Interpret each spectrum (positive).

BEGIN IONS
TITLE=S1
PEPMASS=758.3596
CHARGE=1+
233.117 100 C14H17O3+
143.071 99 C7H11O3+
215.107 84 C14H15O2+
205.123 73 C13H17O2+
125.060 67 C7H9O2+
251.128 56 C14H19O4+
413.181 52 C20H29O9+
187.112 48 C13H15O+
173.096 38 C12H13O+
191.107 32 C12H15O2+
151.076 16 C9H11O2+
395.170 15 C20H27O8+
145.102 15 C11H13+
163.112 14 C11H15O+
177.127 13 C12H17O+
377.160 13 C20H25O7+
209.117 12 C12H17O3+
97.065 12 C6H9O+
269.138 9 C14H21O5+
159.117 9 C12H15+
121.065 9 C8H9O+
105.071 8 C8H9+
END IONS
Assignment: Likely formula C36H52O16 ([M+NH4]+, ion C36H56NO16+). (p = 0.93). Elutes at 325 s.

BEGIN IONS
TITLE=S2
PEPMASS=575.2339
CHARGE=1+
215.107 100 C14H15O2+
233.118 88 C14H17O3+
205.123 79 C13H17O2+
125.060 77 C7H9O2+
251.128 64 C14H19O4+
143.070 64 C7H11O3+
187.112 62 C13H15O+
209.117 46 C12H17O3+
575.237 43 C26H39O14+ (precursor)
191.107 41 C12H15O2+
413.181 39 C20H29O9+ loss of C6H10O5
173.096 38 C12H13O+
145.101 28 C11H13+
395.171 24 C20H27O8+ loss of C6H12O6
85.029 21 C4H5O2+
151.076 19 C9H11O2+
269.139 18 C14H21O5+
163.112 18 C11H15O+
127.039 16 C6H7O3+
97.065 16 C6H9O+
137.060 16 C8H9O2+
377.160 15 C20H25O7+ loss of C6H14O7
END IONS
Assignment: The ion is C26H39O14+. (p = 0.97). Elutes at 325 s.

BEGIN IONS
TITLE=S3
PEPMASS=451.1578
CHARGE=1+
451.158 100 C20H28NaO10+ (precursor)
407.168 83 C19H28NaO8+ loss of CO2
365.157 33 C17H26NaO7+ loss of C3H2O3
389.157 7 C19H26NaO7+ loss of CH2O3
203.104 6 C11H16NaO2+
END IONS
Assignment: Likely formula C20H28O10 ([M+Na]+, ion C20H28NaO10+). (p = 0.97). Elutes at 326 s.

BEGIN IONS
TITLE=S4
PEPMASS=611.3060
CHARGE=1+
611.305 100 C29H48NaO12+ (precursor)
593.294 99 C29H46NaO11+ loss of H2O
549.304 38 C28H46NaO9+ loss of CH2O3
575.283 30
567.316 29 C28H48NaO10+ loss of CO2
303.050 26 C15H11O7+
259.060 19 C14H11O5+
345.241 18 C20H34NaO3+
85.029 16 C4H5O2+
289.052 14
285.072 11
285.045 11 C8H13O11+
363.252 11 C20H36NaO4+
303.086 10
71.050 10 C4H7O+
507.294 10 C26H44NaO8+ loss of C3H4O4
531.291 9 C28H44NaO8+ loss of CH4O4
287.081 8
286.080 8
129.055 7 C6H9O3+
245.063 7 C8H14NaO7+
525.305 7 C26H46NaO9+ loss of C3H2O3
END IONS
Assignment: Likely formula C29H48O12 ([M+Na]+, ion C29H48NaO12+). (p = 0.92). Elutes at 328 s.

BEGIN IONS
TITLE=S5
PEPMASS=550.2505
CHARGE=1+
127.039 100 C6H7O3+
85.029 78 C4H5O2+
105.019 78 C3H5O4+
135.117 68 C10H15+
97.029 45 C5H5O2+
189.040 43 C7H9O6+
145.050 42 C6H9O4+
231.051 36 C9H11O7+
273.060 34 C11H13O8+
109.029 31 C6H5O2+
241.071 31 C11H13O6+
107.086 24 C8H11+
213.040 23 C9H9O6+
223.060 22 C11H11O5+
115.039 19 C5H7O3+
181.050 19 C9H9O4+
99.045 18 C5H7O2+
87.008 15 C3H3O3+
69.034 15 C4H5O+
103.039 15 C4H7O3+
327.071 14
93.071 14 C7H9+
END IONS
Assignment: Likely formula C24H36O13 ([M+NH4]+, ion C24H40NO13+). Class: Prenol lipids. (p = 0.99). Elutes at 334 s.

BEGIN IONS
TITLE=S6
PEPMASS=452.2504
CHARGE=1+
145.050 100 C6H9O4+
127.039 89 C6H7O3+
163.060 84 C6H11O5+
103.039 63 C4H7O3+
85.029 53 C4H5O2+
307.103 16 C12H19O9+ loss of C8H19NO
271.082 10
187.060 10 C8H11O5+
97.029 8 C5H5O2+
289.092 8
205.071 8 C8H13O6+
109.029 7 C6H5O2+
69.071 6 C5H9+
99.045 5 C5H7O2+
END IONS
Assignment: Likely formula C20H34O10 ([M+NH4]+, ion C20H38NO10+). Class: Saccharolipids. (p = 0.99). Elutes at 347 s.
Possible structures for C20H34O10 [M+NH4]+ (probability): 16% C=CC(CCCCC)OC1OC(COC(=O)CC(C)(O)CC(=O)O)C(O)C(O)C1O (in silico) | 84% other

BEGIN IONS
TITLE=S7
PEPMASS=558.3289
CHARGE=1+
149.096 100 C10H13O+
311.149 89 C16H23O6+
167.107 65 C10H15O2+
329.160 50 C16H25O7+
81.070 25 C6H9+
293.139 14 C16H21O5+
121.101 13 C9H13+
195.138 5 C12H19O2+
139.112 5 C9H15O+
127.039 4 C6H7O3+
END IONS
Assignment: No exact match. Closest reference: Cuniloside, CC(C)(O)C1CC=C(C(=O)OCC2OC(OC(=O)C3=CCC(C(C)(C)O)CC3)C(O)C(O)C2O)CC1 ([M+NH4]+ 530.2960), shifted by +28.0313 (+C2H4). So [M+NH4]+ of C28H44O10. Treat the relationship as a lead only. Elutes at 354 s.

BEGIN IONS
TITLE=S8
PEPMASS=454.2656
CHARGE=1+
145.050 100 C6H9O4+
127.039 91 C6H7O3+
163.060 76 C6H11O5+
103.039 69 C4H7O3+
85.029 60 C4H5O2+
307.103 12
187.060 11 C8H11O5+
271.081 9
109.029 8 C6H5O2+
205.071 8 C8H13O6+
289.092 7
97.029 7 C5H5O2+
99.045 4 C5H7O2+
END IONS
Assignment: Likely formula C20H36O10 ([M+NH4]+, ion C20H40NO10+). Class: Saccharolipids. (p = 0.99). Elutes at 359 s.
Possible structures for C20H36O10 [M+NH4]+ (probability): 16% CCCCCC(CC)OC1OC(COC(=O)CC(C)(O)CC(=O)O)C(O)C(O)C1O | 3% CCCCCCCCOC1OC(COC(=O)CC(C)(O)CC(=O)O)C(O)C(O)C1O (in silico) | 81% other

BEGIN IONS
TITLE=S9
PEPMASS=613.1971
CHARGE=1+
127.039 100 C6H7O3+
145.050 78 C6H9O4+
103.039 50 C4H7O3+
163.060 45 C6H11O5+
85.029 45 C4H5O2+
187.060 21 C8H11O5+
271.081 19 C12H15O7+
109.029 18 C6H5O2+
289.092 11 C12H17O8+
97.029 10 C5H5O2+
307.103 10 C12H19O9+
253.071 8 C12H13O6+
205.071 7 C8H13O6+
99.044 6 C5H7O2+
229.071 5 C10H13O6+
415.124 5 C18H23O11+ loss of C6H14O7
433.135 4 C18H25O12+ loss of C6H12O6
169.050 4 C8H9O4+
END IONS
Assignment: Likely formula C24H36O18 ([M+H]+, ion C24H37O18+). (p = 0.74). Elutes at 359 s.

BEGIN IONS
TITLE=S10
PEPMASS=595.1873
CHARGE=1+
127.039 100 C6H7O3+
187.060 28 C8H11O5+
145.050 28 C6H9O4+
85.029 20 C4H5O2+
103.039 20 C4H7O3+
109.029 18 C6H5O2+
271.081 13 C12H15O7+
253.071 9 C12H13O6+
99.045 8 C5H7O2+
163.060 8 C6H11O5+
81.034 7 C5H5O+
289.092 5 C12H17O8+
229.071 5 C10H13O6+
97.029 5 C5H5O2+
END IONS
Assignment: The ion is C24H35O17+. Class: Saccharolipids. (p = 1.00). Elutes at 359 s.

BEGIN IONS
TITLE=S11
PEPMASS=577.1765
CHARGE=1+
127.039 100 C6H7O3+
145.050 25 C6H9O4+
109.029 20 C6H5O2+
85.029 18 C4H5O2+
103.039 17 C4H7O3+
271.081 15 C12H15O7+
99.045 10 C5H7O2+
187.060 9 C8H11O5+
97.029 9 C5H5O2+
253.071 8 C12H13O6+
163.060 6 C6H11O5+
81.034 4 C5H5O+
289.092 4 C12H17O8+
END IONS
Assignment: The ion is C24H33O16+. Class: Saccharolipids. (p = 0.96). Elutes at 359 s.

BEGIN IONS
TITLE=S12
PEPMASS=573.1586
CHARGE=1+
573.159 100 C26H30NaO13+ (precursor)
289.053 21 C9H14NaO9+
511.158 12 C25H28NaO10+ loss of CH2O3
329.085 12 C12H18NaO9+
529.168 9 C25H30NaO11+ loss of CO2
529.334 8
176.008 6 C7H5NaO4+•
353.128 5
245.063 5 C8H14NaO7+
395.139 4
81.071 4 C6H9+
325.272 4
467.171 4
367.180 4
465.101 3 C19H22NaO12+ loss of C7H8O
482.102 3 C19H23NaO13+•
421.111 3 C18H22NaO10+ loss of C8H8O3
127.039 2 C6H7O3+
275.200 2 C18H27O2+
555.147 2 C26H28NaO12+ loss of H2O
185.042 2 C6H10NaO5+
71.086 2 C5H11+
END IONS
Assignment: Likely formula C26H30O13 ([M+Na]+, ion C26H30NaO13+). (p = 0.96). Elutes at 361 s.

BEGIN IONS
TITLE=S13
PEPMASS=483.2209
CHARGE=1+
345.080 100 C12H18NaO10+ loss of C10H18
347.095 97 C12H20NaO10+ loss of C10H16
483.222 91 C22H36NaO10+ (precursor)
283.080 8 C11H16NaO7+
285.095 7 C11H18NaO7+ loss of C11H18O3
287.074 6 C10H16NaO8+ loss of C12H20O2
363.039 5
153.019 4 C7H5O4+
END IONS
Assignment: Likely formula C22H36O10 ([M+Na]+, ion C22H36NaO10+). (p = 0.97). Elutes at 363 s.
Possible structures for C22H36O10 [M+Na]+ (probability): 30% C=CC(C)(CCC=C(C)C)OC1OC(COC(=O)CC(C)(O)CC(=O)O)C(O)C(O)C1O | 70% other

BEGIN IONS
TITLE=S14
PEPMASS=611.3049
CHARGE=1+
611.305 100 C29H48NaO12+ (precursor)
593.293 68 C29H46NaO11+ loss of H2O
575.285 32
567.315 27 C28H48NaO10+ loss of CO2
549.306 20 C28H46NaO9+ loss of CH2O3
345.241 18 C20H34NaO3+
523.252 16 C25H40NaO10+ loss of C4H8O2
347.256 14 C20H36NaO3+
303.085 11
531.292 9 C28H44NaO8+ loss of CH4O4
289.052 8 C9H14NaO9+
245.064 6 C8H14NaO7+
149.096 5 C10H13O+
314.706 5
507.296 5
152.117 4
261.861 4
179.124 4
85.029 4 C4H5O2+
505.568 3
END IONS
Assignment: Likely formula C29H48O12 ([M+Na]+, ion C29H48NaO12+). (p = 0.94). Elutes at 366 s.

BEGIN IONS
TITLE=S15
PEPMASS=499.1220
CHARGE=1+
499.122 100 C23H24NaO11+ (precursor)
455.132 66 C22H24NaO9+ loss of CO2
413.121 11 C20H22NaO8+ loss of C3H2O3
271.043 11 C9H12NaO8+
251.068 11 C14H12NaO3+
227.053 9 C8H12NaO6+
END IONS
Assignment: Likely formula C23H24O11 ([M+Na]+, ion C23H24NaO11+). (p = 0.99). Elutes at 368 s.
Possible structures for C23H24O11 [M+Na]+ (probability): 20% O=C(O)CC(=O)OCC1OC(Oc2ccccc2COC(=O)c2ccccc2)C(O)C(O)C1O (in silico) | 80% other

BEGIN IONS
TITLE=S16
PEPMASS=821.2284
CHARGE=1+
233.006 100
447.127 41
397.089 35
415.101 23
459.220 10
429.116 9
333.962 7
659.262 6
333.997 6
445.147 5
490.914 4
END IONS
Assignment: Not annotated. Elutes at 369 s.

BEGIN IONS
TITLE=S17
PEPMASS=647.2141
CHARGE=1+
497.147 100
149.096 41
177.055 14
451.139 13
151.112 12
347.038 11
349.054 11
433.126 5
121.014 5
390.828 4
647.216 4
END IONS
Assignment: Unassigned. Elutes at 371 s.

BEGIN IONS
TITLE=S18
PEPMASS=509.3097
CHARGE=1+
509.309 100 C26H46NaO8+ (precursor)
331.261 22 C20H36NaO2+ loss of C6H10O6
201.037 10 C6H10NaO6+
329.245 8 C20H34NaO2+ loss of C6H12O6
203.053 7 C6H12NaO6+
289.053 4
287.037 2
465.243 1
END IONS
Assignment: Likely formula C26H46O8 ([M+Na]+, ion C26H46NaO8+). Class: Prenol lipids. (p = 0.97). Elutes at 376 s.

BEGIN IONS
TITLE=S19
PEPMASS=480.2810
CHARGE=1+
127.039 100 C6H7O3+
85.029 43 C4H5O2+
128.043 37
145.050 32 C6H9O4+
163.060 29 C6H11O5+
109.029 27 C6H5O2+
103.039 20 C4H7O3+
462.098 15
81.034 14 C5H5O+
69.034 14 C4H5O+
189.039 11 C7H9O6+
110.032 10
99.045 9 C5H7O2+
187.060 8 C8H11O5+
232.053 8
213.040 8 C9H9O6+
97.029 7 C5H5O2+
214.043 7
86.032 7
190.043 7
307.103 7 C12H19O9+ loss of C10H23NO
169.050 7 C8H9O4+
END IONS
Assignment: Likely formula C22H38O10 ([M+NH4]+, ion C22H42NO10+). (p = 0.90). Elutes at 378 s.

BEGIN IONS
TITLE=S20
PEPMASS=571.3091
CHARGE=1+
571.311 100 C27H48NaO11+ (precursor)
527.320 33 C26H48NaO9+ loss of CO2
553.300 12 C27H46NaO10+ loss of H2O
323.256 12 C18H36NaO3+
289.053 11 C9H14NaO9+
485.309 8 C24H46NaO8+ loss of C3H2O3
509.309 7 C26H46NaO8+ loss of CH2O3
244.997 4
245.063 3 C8H14NaO7+
305.246 2 C18H34NaO2+
219.018 2
261.029 2
173.013 2
323.029 2
467.299 2
423.234 2 C21H36NaO7+ loss of C6H12O4
201.008 1
END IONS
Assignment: Likely formula C27H48O11 ([M+Na]+, ion C27H48NaO11+). (p = 0.96). Elutes at 378 s.

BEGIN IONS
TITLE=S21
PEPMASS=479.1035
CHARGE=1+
127.039 100 C6H7O3+
109.029 29 C6H5O2+
85.029 26 C4H5O2+
81.034 19 C5H5O+
461.093 15 C18H21O14+ loss of H2O
69.034 14 C4H5O+
189.040 13 C7H9O6+
213.040 13 C9H9O6+
231.050 13 C9H11O7+
273.061 11 C11H13O8+
99.045 10 C5H7O2+
169.050 9 C8H9O4+
187.060 7 C8H11O5+
97.029 7 C5H5O2+
87.008 5 C3H3O3+
111.044 5 C6H7O2+
105.019 5 C3H5O4+
145.050 5 C6H9O4+
255.050 5 C11H11O7+
171.029 5 C7H7O5+
END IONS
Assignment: Ion formula probably C18H23O15+. (p = 0.77). Elutes at 378 s.

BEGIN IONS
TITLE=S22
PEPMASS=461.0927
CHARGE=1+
127.039 100 C6H7O3+
85.029 39 C4H5O2+
109.029 38 C6H5O2+
189.040 25 C7H9O6+
81.034 20 C5H5O+
213.040 17 C9H9O6+
171.029 13 C7H7O5+
69.034 13 C4H5O+
99.045 10 C5H7O2+
97.029 9 C5H5O2+
231.050 7 C9H11O7+
339.072 7 C15H15O9+ loss of C3H6O5
461.093 6 C18H21O14+ (precursor)
87.008 5 C3H3O3+
145.050 5 C6H9O4+
187.060 5 C8H11O5+
235.060 5 C12H11O5+
111.045 5 C6H7O2+
443.083 4 C18H19O13+ loss of H2O
105.019 4 C3H5O4+
151.039 4 C8H7O3+
END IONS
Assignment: Ion formula probably C18H21O14+. (p = 0.75) Co-elutes with S21, which gives this ion as a fragment: possibly formed in the source. Elutes at 378 s.

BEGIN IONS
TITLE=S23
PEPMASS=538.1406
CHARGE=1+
290.087 100 C11H16NO8+
84.045 79 C4H6NO+
126.055 62 C6H8NO2+
272.077 34 C11H14NO7+
127.039 31 C6H7O3+
85.029 25 C4H5O2+
538.141 20 C20H28NO16+ (precursor)
168.066 17 C8H10NO3+
109.029 14 C6H5O2+
246.097 11 C10H16NO6+
186.076 10 C8H12NO4+
145.050 10 C6H9O4+
231.050 9 C9H11O7+
159.029 9 C6H7O5+
105.019 9 C3H5O4+
147.029 8 C5H7O5+
230.066 7 C9H12NO6+
228.087 7 C10H14NO5+
189.040 7 C7H9O6+
103.039 6 C4H7O3+
97.029 6 C5H5O2+
204.087 5 C8H14NO5+
END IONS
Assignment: Ion formula probably C20H28NO16+. (p = 0.75). Elutes at 378 s.

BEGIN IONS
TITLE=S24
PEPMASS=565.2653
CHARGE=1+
299.201 100 C20H27O2+
317.211 31 C20H29O3+
127.039 18 C6H7O3+
189.091 16 C12H13O2+
203.107 13 C13H15O2+
85.029 11 C4H5O2+
123.117 8 C9H15+
109.029 8 C6H5O2+
215.107 8 C14H15O2+
243.138 8 C16H19O2+
145.050 8 C6H9O4+
253.195 6 C19H25+
231.050 6 C9H11O7+
159.029 6 C6H7O5+
105.019 6 C3H5O4+
201.091 5 C13H13O2+
565.264 5 C29H41O11+ (precursor)
END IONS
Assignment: Likely formula C29H40O11 ([M+H]+, ion C29H41O11+). Class: Prenol lipids. (p = 0.98). Elutes at 380 s.

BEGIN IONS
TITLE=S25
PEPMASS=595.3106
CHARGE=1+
595.308 100 C29H48NaO11+ (precursor)
289.053 99 C9H14NaO9+
287.035 57
551.320 21 C28H48NaO9+ loss of CO2
347.256 15 C20H36NaO3+
331.260 12 C20H36NaO2+
243.047 10 C8H12NaO7+
329.245 9 C20H34NaO2+
245.064 6 C8H14NaO7+
END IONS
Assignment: Likely formula C29H48O11 ([M+Na]+, ion C29H48NaO11+). Class: Prenol lipids. (p = 0.97). Elutes at 389 s.

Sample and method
Source: Mentha x piperita
MS platform: Orbitrap Fusion
Setting: botanical garden, adult live plants
Material: flower
Dataset: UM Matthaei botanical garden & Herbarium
